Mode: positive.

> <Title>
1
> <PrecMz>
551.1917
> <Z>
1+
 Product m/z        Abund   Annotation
    194.0912            2
    193.0861           13  C11H13O3+
    150.0623            9
    149.0596          100    C9H9O2+
    105.0331           22     C7H5O+
$$$$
The ion is C30H31O10+. Class: Benzene and substituted derivatives. Estimated probability 0.99. RT = 5.3 min

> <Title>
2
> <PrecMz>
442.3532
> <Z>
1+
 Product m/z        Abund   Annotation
    442.3519          100  precursor
    440.2824           10
    306.2196            4
    277.2299            5
    249.1468            7
    233.0676            6
    223.1691            4  C14H23O2+
    191.1105            4
    184.1134            4
    182.9960            5
    163.1535            4
    160.9929            4
    151.0767            5
    149.0580            7
    145.1032            7
    145.0489            9    C6H9O4+
    144.1021           10  C7H14NO2+
    140.1487            5
    122.0330            4
    113.9628            4
     98.9529            5
     97.0660            8
     95.0872            6
     94.0668            4
     93.0700            6      C7H9+
     86.0302            6
     85.0282           31    C4H5O2+
     83.0847            4     C6H11+
$$$$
Lipid: CAR 18:1;O (C25H47NO5, [M+H]+). RT = 4.9 min

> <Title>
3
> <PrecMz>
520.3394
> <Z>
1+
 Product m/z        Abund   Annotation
    520.3395           92  precursor
    518.3970            8
    517.3676            9
    517.3146            9
    507.4968            6
    502.3236            7
    480.4857            5
    401.2461            5 C21H38O5P+
    370.1949            6
    337.2784            5
    328.2034            6 C17H31NO3P+
    305.2242            5 C16H34O3P+
    291.1868            5
    257.1065            5
    193.0980            6  C8H18O3P+
    184.0723          100 C5H15NO4P+
    170.0518            6
    166.0252            6  C4H9NO4P+
    163.0789           19
    160.9910           10
    143.1102            5
    124.9981           14
    117.0907            9   C6H13O2+
    105.1122            6
    105.0349           15
    104.1076           50   C5H14NO+
     86.0962            7    C5H12N+
     81.0690            5      C6H9+
$$$$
Fragments are those of a lysophosphatidylcholine. Mass fits LPC 18:2, C26H50NO7P, as [M+H]+. Double-bond position and branching are not determined. RT = 4.9 min

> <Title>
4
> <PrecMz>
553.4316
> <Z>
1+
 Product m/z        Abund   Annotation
    553.4324           13  precursor
    509.4139            3
    371.2299           10
    327.2033            4
    315.2919            4
    283.1815            3
    271.2641            3
    239.1488            4  C10H23O6+
    221.1375            7  C10H21O5+
    195.1201            3
    183.2112            7    C13H27+
    177.1115           38   C8H17O4+
    134.0873            5
    133.0855          100   C6H13O3+
    131.0706            4
    127.1476           10     C9H19+
    117.0902            7   C6H13O2+
    113.1323           13     C8H17+
    111.1158            3
    107.0671            2
    100.1199            4
     99.1153           16
     97.1017            2
     90.0616            4
     89.0594           96    C4H9O2+
     87.0431            6    C4H7O2+
     86.1039            3
     85.1005           31     C6H13+
$$$$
Likely formula C29H60O9 ([M+H]+, ion C29H61O9+). Class: Organooxygen compounds. Estimated probability 0.95. RT = 5.9 min.
Chance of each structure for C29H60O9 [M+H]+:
36% CCCCCCCCCCCCCOCCOCCOCCOCCOCCOCCOCCOCCO
5% CC(C)CCCCCCCCCCOCCOCCOCCOCCOCCOCCOCCOCCO
59% none of these

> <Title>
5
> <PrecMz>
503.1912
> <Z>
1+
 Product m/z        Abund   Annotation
    501.3306            3
    337.1265            6  C17H21O7+
    194.0874            3
    193.0858           11  C11H13O3+
    175.1115            2
    150.0625           11
    149.0595          100    C9H9O2+
    106.0384            2
    105.0327           18     C7H5O+
     99.0437            4
$$$$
Likely formula C26H30O10 ([M+H]+, ion C26H31O10+). Estimated probability 0.95. RT = 4.8 min.
Chance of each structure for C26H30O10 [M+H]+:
22% O=C(CCC(=O)OCCOCCOC(=O)c1ccccc1)OCCOCCOC(=O)c1ccccc1 (in silico)
78% none of these

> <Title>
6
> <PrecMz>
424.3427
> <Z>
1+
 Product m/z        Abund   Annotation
    424.3427          100  precursor
    387.1830            2
    372.6932            2
    371.2141            2
    365.2783            2
    359.1061            2
    347.2039            2
    325.0922            2
    307.0872            2
    275.2146            2
    245.2345            2
    165.0909            2
    161.1243            2
    157.0998            2
    149.0085            2
    147.1180            2
    144.1071            3
    134.1037            2
    133.1028            3
    127.1098            3
    125.1327            3     C9H17+
    108.0900            2
    107.0866            3
    100.1154            2
     85.0608            2
     85.0281           49    C4H5O2+
     81.0692            4      C6H9+
     79.9757            2
$$$$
The ion is C25H46NO4+. Class: Fatty Acyls. Estimated probability 0.99. RT = 5.1 min

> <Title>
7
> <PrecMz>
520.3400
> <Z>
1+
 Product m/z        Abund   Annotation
    520.3395           78  precursor
    518.3987            3
    517.3918            3
    517.3433            3
    517.3189            4
    507.4984            4
    502.3278           11 C26H49NO6P+
    393.1332            4
    335.2201            3
    279.1631            3
    262.9988           11
    251.1812            3
    209.0509            4
    185.0744            8
    184.0732          100 C5H15NO4P+
    180.9884            3
    166.0607            5
    163.0779            5
    151.1119            5   C10H15O+
    151.0740            4
    149.0603            5    C9H9O2+
    145.0038            4   C5H6O3P+
    135.1116            3
    126.0003            3
    125.0008           14
    105.1113            6
    104.1065           61   C5H14NO+
     86.0965           19    C5H12N+
$$$$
lysophosphatidylcholine; LPC 18:2; C26H50NO7P; [M+H]+. RT = 4.9 min

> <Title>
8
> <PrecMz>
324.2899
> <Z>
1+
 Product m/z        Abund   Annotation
    324.2904          100  precursor
    308.2674           11
    307.2685           32
    306.2822           20
    283.2617           15  C18H35O2+
    265.2537           29
    263.2356           17   C18H31O+
    247.2442           16
    245.2255           11    C18H29+
    181.1582           10   C12H21O+
    175.1465            7
    163.1488           13    C12H19+
    149.1339           13
    147.1195            7
    137.1328            9    C10H17+
    135.1169           11    C10H15+
    123.1177           17
    121.1012           11     C9H13+
    111.1176            7     C8H15+
    109.1013           31     C8H13+
    107.0844           10     C8H11+
     97.1002            8     C7H13+
     95.0854           39     C7H11+
     93.0695           15      C7H9+
     91.0535            8      C7H7+
     83.0852           19     C6H11+
     81.0694           30      C6H9+
     79.0551            7      C6H7+
$$$$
The ion is C20H38NO2+. Estimated probability 0.99. RT = 5.9 min

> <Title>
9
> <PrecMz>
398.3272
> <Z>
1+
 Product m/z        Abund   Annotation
    398.3285          100  precursor
    357.2317            1
    340.2580            2
    339.2529            8  C20H35O4+
    297.2095            1
    278.2281            1
    271.0849            1
    269.1708            1
    237.2168            2
    227.1267            1
    219.2117            1
    149.0575            2
    144.1007            2
    125.0944            1
    105.0327            1
     97.1002            1
     97.0669            2
     86.0316            1
     85.0280           39    C4H5O2+
     83.0868            1
     81.0664            1
$$$$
Fragments are those of a acylcarnitine. Mass fits CAR 16:1, C23H43NO4, as [M+H]+. RT = 4.9 min

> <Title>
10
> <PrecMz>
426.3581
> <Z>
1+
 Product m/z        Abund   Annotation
    426.3587          100  precursor
    424.7671            3
    424.2767            6
    399.1130            2
    368.2891            1
    367.2848            7  C22H39O4+
    337.2102            1
    325.2361            1  C19H33O4+
    311.2212            1
    297.2056            1
    265.2533            3   C18H33O+
    255.1595            1
    239.1528            1
    177.1136            2
    155.1005            1
    144.1008            2  C7H14NO2+
    133.0859            2
    124.0820            1
    121.1010            2     C9H13+
    109.1016            2     C8H13+
    105.0350            1
     99.0837            1
     95.0855            2     C7H11+
     89.0599            3
     86.0294            2
     85.1001            2     C6H13+
     85.0278           34    C4H5O2+
     80.0551            2
$$$$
Fragments are those of a acylcarnitine. Mass fits CAR 18:1, C25H47NO4, as [M+H]+. RT = 5.5 min

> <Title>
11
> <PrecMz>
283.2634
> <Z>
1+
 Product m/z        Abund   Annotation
    265.2533           58   C18H33O+
    248.2464           21
    247.2422          100    C18H31+
    195.1748           24   C13H23O+
    191.1796           26
    181.1589           24   C12H21O+
    177.1635           33
    167.1429           30   C11H19O+
    163.1484           40
    153.1277           36   C10H17O+
    149.1327           62    C11H17+
    139.1112           61    C9H15O+
    135.1160           60    C10H15+
    125.0961           41    C8H13O+
    123.1164           23     C9H15+
    121.1009           50     C9H13+
    115.0742           21   C6H11O2+
    111.1163           35     C8H15+
    111.0802           32    C7H11O+
    109.1010           39     C8H13+
    107.0857           32     C8H11+
     97.1007           56     C7H13+
     97.0648           38     C6H9O+
     95.0852           56     C7H11+
     93.0694           27      C7H9+
     85.1007           50     C6H13+
     83.0849           74     C6H11+
     81.0696           51      C6H9+
$$$$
The ion is C18H35O2+. Estimated probability 1.00. RT = 5.8 min

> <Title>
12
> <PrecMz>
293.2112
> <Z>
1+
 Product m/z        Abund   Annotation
    293.2119          100  precursor
    285.0547            4
    277.2160            3
    275.2058            9
    247.2048            5   C17H27O+
    229.1914            3
    224.1562            3
    223.1301            6
    191.1452            4
    177.1278           10   C12H17O+
    173.1320            3    C13H17+
    166.1308            3
    165.1293            4
    161.0976            4
    159.1219            3
    155.1068            4   C9H15O2+
    152.1148            9
    151.1117           66   C10H15O+
    149.0940            5
    109.1075            3
    100.0833            3
     99.0816           17
     95.0857            6     C7H11+
     95.0491           23     C6H7O+
     85.0632            3
     81.0691            6      C6H9+
     81.0324            4
     79.0551            4      C6H7+
$$$$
The ion is C18H29O3+. Estimated probability 0.99. RT = 4.9 min.
Chance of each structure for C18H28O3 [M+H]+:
14% 12,13(S)-EOTrE, CCC=CCC1OC1=CC=CCCCCCCCC(=O)O
86% none of these

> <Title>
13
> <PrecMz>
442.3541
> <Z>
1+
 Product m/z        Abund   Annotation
    442.3544          100  precursor
    417.0838            3
    383.3102            2
    267.0316            2
    241.1113            3
    233.0797            4
    209.1309            2
    206.0320            3
    201.1508            3
    174.0149            3
    146.9916            2
    145.0509            7
    144.1009            8  C7H14NO2+
    137.1373            2
    135.1169            3    C10H15+
    133.1006            4    C10H13+
    123.1170            3     C9H15+
    117.0612            2
    105.0303            2
     95.0856            8     C7H11+
     93.0714            2
     91.0543            4      C7H7+
     86.8955            2
     86.0973            5
     86.0317            4
     85.0277           34    C4H5O2+
     83.0848            3     C6H11+
     81.0713            3
$$$$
acylcarnitine; CAR 18:1;O; C25H47NO5; [M+H]+. RT = 4.9 min

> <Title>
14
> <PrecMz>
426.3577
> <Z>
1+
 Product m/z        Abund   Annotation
    426.3578          100  precursor
    424.7760            4
    424.2712            5
    419.1707            1
    368.2983            1
    367.2842            5  C22H39O4+
    311.2261            1
    269.1761            2
    265.2532            1
    247.2398            1
    177.1203            1
    169.1956            1
    165.0926            1
    155.0988            1
    149.1332            1
    144.1023            2  C7H14NO2+
    135.1152            1
    133.0856            7
    121.1010            1
     97.1010            1
     95.0840            2
     89.0594            5
     87.0457            1
     86.0309            2
     85.1013            2     C6H13+
     85.0280           36    C4H5O2+
     83.0857            1
     80.0547            1
$$$$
Fragments are those of a acylcarnitine. Mass fits CAR 18:1, C25H47NO4, as [M+H]+. RT = 5.5 min

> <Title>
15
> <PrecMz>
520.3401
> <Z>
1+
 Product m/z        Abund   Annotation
    520.3417           65
    518.3367            2
    517.3156            3
    503.3372            3
    502.3277           11 C26H49NO6P+
    337.2751            3
    262.9986            6
    261.1071            2
    258.1104            4
    235.0003            7   C7H8O7P+
    226.0949            2
    185.0787            7
    184.0736          100 C5H15NO4P+
    180.9902            3
    163.0757            7  C10H11O2+
    149.0579            4
    145.0061            3
    134.9917            2
    124.9992           21   C2H6O4P+
    121.1028            3
    120.0839            3
    105.0660            3
    105.0347            5
    104.1067           64   C5H14NO+
     98.9842            7     H4O4P+
     91.0538            4
     86.0961           23    C5H12N+
     85.0649            3
$$$$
Fragments are those of a lysophosphatidylcholine. Mass fits LPC 18:2, C26H50NO7P, as [M+H]+. RT = 4.9 min

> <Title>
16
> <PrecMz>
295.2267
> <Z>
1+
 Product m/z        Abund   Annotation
    293.0357           10
    278.2225           23 C18H30O2+•
    277.2161          100  C18H29O2+
    232.2197           11
    215.0234            9
    207.1385            9  C13H19O2+
    199.1453            9
    193.1661            9
    185.1282           13
    181.0122           10
    179.0002           11
    171.1044           11
    166.1235           11
    165.1304           11
    153.0912           15   C9H13O2+
    151.1125           66   C10H15O+
    147.1167           19    C11H15+
    135.1123           16
    133.1009           10    C10H13+
    119.0863           11     C9H11+
    109.0653           15     C7H9O+
    105.0702           21      C8H9+
     95.0852            9     C7H11+
     95.0515           15
     93.0690           23      C7H9+
     83.0846           13     C6H11+
     81.0685           31
     81.0321           32
$$$$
The ion is C18H31O3+. Estimated probability 1.00. RT = 5.5 min

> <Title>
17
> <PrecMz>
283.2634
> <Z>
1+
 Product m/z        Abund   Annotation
    265.2538           53
    248.2457           18
    247.2420          100    C18H31+
    195.1737           19   C13H23O+
    191.1802           25
    181.1585           28   C12H21O+
    177.1641           33
    167.1431           36   C11H19O+
    163.1483           41
    153.1275           37   C10H17O+
    149.1324           54    C11H17+
    139.1117           46    C9H15O+
    135.1167           54    C10H15+
    125.0956           36    C8H13O+
    123.1166           21     C9H15+
    121.1013           47     C9H13+
    115.0754           17   C6H11O2+
    111.1165           33     C8H15+
    111.0800           34    C7H11O+
    109.1013           34     C8H13+
    107.0850           26     C8H11+
     97.1007           64     C7H13+
     97.0642           31     C6H9O+
     95.0849           53     C7H11+
     93.0694           27      C7H9+
     85.1006           51     C6H13+
     83.0853           74     C6H11+
     81.0698           42      C6H9+
$$$$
The ion is C18H35O2+. Estimated probability 1.00. RT = 5.8 min

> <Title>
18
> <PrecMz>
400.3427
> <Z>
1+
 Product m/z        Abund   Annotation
    400.3439          100  precursor
    342.2667            3
    341.2693           10  C20H37O4+
    239.2397            5
    215.0304            1
    179.0085            2
    163.0762            3
    144.1028            2
    109.0685            1
    105.0322            2
     97.0263            1
     95.0857            3     C7H11+
     85.0283           64    C4H5O2+
$$$$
acylcarnitine; CAR 16:0; C23H45NO4; [M+H]+. The spectrum gives chain length, not branching or attachment site. RT = 5.3 min

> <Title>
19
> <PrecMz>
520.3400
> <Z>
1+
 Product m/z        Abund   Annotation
    520.3401           85  precursor
    503.3344            4
    502.3196           10
    395.4871            2
    361.2089            2
    309.1600            2
    262.9955            3
    235.0005            3
    216.9856            2
    185.0755           10
    184.0735          100 C5H15NO4P+
    163.0738            3
    145.0040            2
    124.9989           25   C2H6O4P+
    109.0655            2
    105.1102            5
    104.1066           65   C5H14NO+
     97.1018            3
     87.0992            3
     86.0948           14
$$$$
[M+H]+ of LPC 18:2, C26H50NO7P (rule-based lipid annotation). Double-bond position and branching are not determined. RT = 4.9 min

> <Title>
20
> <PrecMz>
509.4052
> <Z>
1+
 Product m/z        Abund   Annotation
    509.4087            6  precursor
    333.1895            2
    328.2013            3
    327.2011           18  C14H31O8+
    315.2880            3
    283.1736            5  C12H27O7+
    271.2609            4
    227.2366            4
    221.1391            7
    183.2129            4
    178.1150            3
    177.1117           32
    166.0909            4
    144.0762            3
    134.0891            8
    133.0856           95
    127.1481            8     C9H19+
    117.0920            4
    113.1318           17     C8H17+
    111.1154            6
    107.0687            3
     99.1167           21     C7H15+
     89.0592          100
     86.1046            2
     85.1006           33     C6H13+
     83.0844            4
$$$$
Likely formula C27H56O8 ([M+H]+, ion C27H57O8+). Class: Organooxygen compounds. Estimated probability 0.98. RT = 6.0 min.
Chance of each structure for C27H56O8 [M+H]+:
13% CCCCCCCCCCCCCOCCOCCOCCOCCOCCOCCOCCO
9% CC(C)CCCCCCCCCCOCCOCCOCCOCCOCCOCCOCCO
78% none of these

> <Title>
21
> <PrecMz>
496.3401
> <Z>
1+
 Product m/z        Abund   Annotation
    496.3395           86  precursor
    493.3212            4
    478.3221           10
    424.1696            3
    411.2177            3
    407.1681            4
    405.1679            3
    335.2168            3
    332.1656            3
    313.2728            4
    313.0626            3
    310.1682            3
    275.2015            3
    261.1058            5
    258.1109            9
    240.9813            3
    236.9899            4
    222.9715            4
    198.0621            3
    184.0731          100 C5H15NO4P+
    144.8269            3
    125.0930            4
    124.9998           30   C2H6O4P+
    111.0409            3
    109.0628            5
    105.0335            5     C7H5O+
    104.1073           52   C5H14NO+
     86.0951           13
$$$$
Level 3: LPC 16:0 | C24H50NO7P | [M+H]+. RT = 5.1 min

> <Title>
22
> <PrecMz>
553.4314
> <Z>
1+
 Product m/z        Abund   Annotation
    553.4332            4  precursor
    372.2324            4
    371.2286           13  C16H35O9+
    327.1990            5
    315.2896            4  C19H39O3+
    283.1775            3
    271.2623            3
    239.1504            3
    227.2373            3
    221.1377           10  C10H21O5+
    183.2103            4    C13H27+
    178.1188            3
    177.1121           42   C8H17O4+
    175.0962            4
    161.1163            3
    135.0997            4
    134.0895            7
    133.0859           96   C6H13O3+
    127.1476            9     C9H19+
    117.0900            7   C6H13O2+
    113.1315           16     C8H17+
    111.1158            4     C8H15+
     99.1167           15     C7H15+
     97.1006            2
     90.0628            7
     89.0592          100    C4H9O2+
     87.0433            6    C4H7O2+
     85.1008           31     C6H13+
$$$$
Likely formula C29H60O9 ([M+H]+, ion C29H61O9+). Class: Organooxygen compounds. Estimated probability 0.96. RT = 6.0 min.
Chance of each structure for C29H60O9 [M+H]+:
36% CCCCCCCCCCCCCOCCOCCOCCOCCOCCOCCOCCOCCO
5% CC(C)CCCCCCCCCCOCCOCCOCCOCCOCCOCCOCCOCCO
59% none of these

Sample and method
Species: Homo sapiens
MS platform: maXis
Run details: material: stool; extract: 90% EtOH; treatment: antibiotic use within <1 month; clinical group: vaginal birth
Title: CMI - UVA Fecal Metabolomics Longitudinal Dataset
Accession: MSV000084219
